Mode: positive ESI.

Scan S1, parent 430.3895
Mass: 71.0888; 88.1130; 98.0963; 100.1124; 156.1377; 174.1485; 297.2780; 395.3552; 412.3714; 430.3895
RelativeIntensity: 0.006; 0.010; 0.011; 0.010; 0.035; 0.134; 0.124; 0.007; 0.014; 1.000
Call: Likely formula C25H51NO4 ([M+H]+, ion C25H52NO4+). Confidence 0.98. Elutes at 255 s.
Peaks:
- 430.3895 = C25H52NO4+ (precursor)
- 297.2780 = C19H37O2+
- 174.1485 = C9H20NO2+
- 156.1377 = C9H18NO+
- 100.1124 = C6H14N+
- 98.0963 = C6H12N+
- 88.1130 = C5H14N+
Chance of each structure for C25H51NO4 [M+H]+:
- CCCCCCCCCCCCCCCC(=O)OC(C)CN(CC(C)O)CC(C)O (in silico): 0.17
- none of these: 0.83

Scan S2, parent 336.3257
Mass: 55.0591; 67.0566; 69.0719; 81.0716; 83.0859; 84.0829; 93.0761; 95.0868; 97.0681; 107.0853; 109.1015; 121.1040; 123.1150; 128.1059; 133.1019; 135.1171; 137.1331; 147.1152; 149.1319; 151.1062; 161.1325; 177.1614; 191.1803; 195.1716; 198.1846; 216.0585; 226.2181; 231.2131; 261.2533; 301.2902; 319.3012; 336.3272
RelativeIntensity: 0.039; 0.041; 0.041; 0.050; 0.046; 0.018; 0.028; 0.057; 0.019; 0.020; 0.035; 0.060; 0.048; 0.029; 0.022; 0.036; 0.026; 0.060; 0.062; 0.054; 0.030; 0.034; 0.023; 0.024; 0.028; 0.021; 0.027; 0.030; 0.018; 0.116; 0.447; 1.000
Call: The ion is C22H42NO+. Confidence 0.98. Elutes at 226 s.
Peaks:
- 336.3272 = C22H42NO+ (precursor)
- 319.3012 = C22H39O+
- 301.2902 = C22H37+
- 198.1846 = C12H24NO+
- 191.1803 = C14H23+
- 161.1325 = C12H17+
- 149.1319 = C11H17+
- 137.1331 = C10H17+
- 135.1171 = C10H15+
- 133.1019 = C10H13+
- 109.1015 = C8H13+
- 107.0853 = C8H11+
- 83.0859 = C6H11+

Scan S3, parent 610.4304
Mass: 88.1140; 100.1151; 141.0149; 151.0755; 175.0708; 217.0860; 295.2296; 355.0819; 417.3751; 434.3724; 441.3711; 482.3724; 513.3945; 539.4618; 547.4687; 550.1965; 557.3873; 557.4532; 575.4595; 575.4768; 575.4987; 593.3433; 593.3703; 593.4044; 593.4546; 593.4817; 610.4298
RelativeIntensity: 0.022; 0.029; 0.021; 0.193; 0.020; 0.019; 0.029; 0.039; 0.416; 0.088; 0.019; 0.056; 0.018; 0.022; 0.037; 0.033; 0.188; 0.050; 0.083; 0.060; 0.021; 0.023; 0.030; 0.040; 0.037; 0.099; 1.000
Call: Likely formula C34H56O8 ([M+NH4]+, ion C34H60NO8+). Likely class: Prenol lipids. Confidence 0.93. Elutes at 182 s.
Peaks:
- 610.4298 = C34H60NO8+ (precursor)
- 593.4044 = C34H57O8+
- 557.3873 = C34H53O6+
- 513.3945 = C33H53O4+
- 482.3724 = C32H50O3+•
- 441.3711 = C30H49O2+
- 417.3751 = C28H49O2+
- 217.0860 = C13H13O3+
- 151.0755 = C9H11O2+
Chance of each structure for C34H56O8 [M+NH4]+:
- Cc1c(OC2OC(C(=O)O)C(O)C(O)C2O)cc2c(c1C)OC(C)(CCCC(C)CCCC(C)CCCC(C)C)CC2 (in silico): 0.12
- none of these: 0.88

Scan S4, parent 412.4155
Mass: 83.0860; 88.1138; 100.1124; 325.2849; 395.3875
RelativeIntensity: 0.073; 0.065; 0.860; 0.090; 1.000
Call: Likely formula C26H53NO2 ([M+H]+, ion C26H54NO2+). Confidence 0.70. Elutes at 225 s.
Peaks:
- 395.3875 = C26H51O2+
- 100.1124 = C6H14N+
- 83.0860 = C6H11+
Chance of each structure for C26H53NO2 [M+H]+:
- N-(1-hydroxyhexan-2-yl)icosanamide, CCCCCCCCCCCCCCCCCCCC(=O)NC(CO)CCCC: 0.11
- 2-aminoethyl tetracosanoate, CCCCCCCCCCCCCCCCCCCCCCCC(=O)OCCN: 0.04
- CCCCCCCCCCCCCCCCCCCC(=O)NCCCCCCO (in silico): 0.04
- none of these: 0.81

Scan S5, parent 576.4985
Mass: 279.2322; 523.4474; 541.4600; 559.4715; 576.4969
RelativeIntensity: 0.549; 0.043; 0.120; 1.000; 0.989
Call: Likely formula C36H62O4 ([M+NH4]+, ion C36H66NO4+). Likely class: Fatty Acyls. Confidence 0.98. Elutes at 238 s.
Peaks:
- 576.4969 = C36H66NO4+ (precursor)
- 559.4715 = C36H63O4+
- 541.4600 = C36H61O3+
- 523.4474 = C36H59O2+
- 279.2322 = C18H31O2+

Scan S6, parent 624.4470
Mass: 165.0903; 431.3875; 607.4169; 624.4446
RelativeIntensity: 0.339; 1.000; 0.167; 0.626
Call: Likely formula C35H58O8 ([M+NH4]+, ion C35H62NO8+). Likely class: Prenol lipids. Confidence 1.00. Elutes at 189 s.
Peaks:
- 624.4446 = C35H62NO8+ (precursor)
- 607.4169 = C35H59O8+
- 431.3875 = C29H51O2+
- 165.0903 = C10H13O2+
Chance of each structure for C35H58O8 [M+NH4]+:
- Cc1c(C)c2c(c(C)c1OC1OC(C(=O)O)C(O)C(O)C1O)CCC(C)(CCCC(C)CCCC(C)CCCC(C)C)O2 (in silico): 0.23
- none of these: 0.77

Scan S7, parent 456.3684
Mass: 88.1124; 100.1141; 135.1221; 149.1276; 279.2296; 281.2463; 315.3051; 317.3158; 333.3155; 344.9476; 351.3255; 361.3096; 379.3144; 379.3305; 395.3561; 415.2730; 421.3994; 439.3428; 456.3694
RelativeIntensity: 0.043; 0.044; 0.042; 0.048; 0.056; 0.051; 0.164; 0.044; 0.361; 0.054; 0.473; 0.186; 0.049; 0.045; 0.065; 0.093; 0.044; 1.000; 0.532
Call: Likely formula C26H46O5 ([M+NH4]+, ion C26H50NO5+). Confidence 0.95. Elutes at 238 s.
Peaks:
- 456.3694 = C26H50NO5+ (precursor)
- 439.3428 = C26H47O5+
- 361.3096 = C24H41O2+
- 351.3255 = C23H43O2+
- 333.3155 = C23H41O+
- 315.3051 = C23H39+
- 281.2463 = C18H33O2+
Chance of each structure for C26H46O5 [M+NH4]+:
- CCCCCCCCCCCCCCCCCC=C1CC(CO)(COC(C)=O)OC1=O: 0.46
- none of these: 0.54

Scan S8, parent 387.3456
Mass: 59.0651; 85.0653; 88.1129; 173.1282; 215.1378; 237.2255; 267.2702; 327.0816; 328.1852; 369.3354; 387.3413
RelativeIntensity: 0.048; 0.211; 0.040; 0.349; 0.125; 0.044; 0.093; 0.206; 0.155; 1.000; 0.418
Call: Likely formula C23H46O4 ([M+H]+, ion C23H47O4+). Likely class: Fatty Acyls. Confidence 0.98. Elutes at 237 s.
Peaks:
- 369.3354 = C23H45O3+
- 85.0653 = C5H9O+
Chance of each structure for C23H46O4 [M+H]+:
- [3-hydroxy-2-(hydroxymethyl)-2-methylpropyl] octadecanoate, CCCCCCCCCCCCCCCCCC(=O)OCC(C)(CO)CO: 0.34
- none of these: 0.66

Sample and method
Species: Homo sapiens
Treatment: peak exercise
Material: plasma
Method: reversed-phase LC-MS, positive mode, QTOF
Clinical group: scleroderma with PAH
Project: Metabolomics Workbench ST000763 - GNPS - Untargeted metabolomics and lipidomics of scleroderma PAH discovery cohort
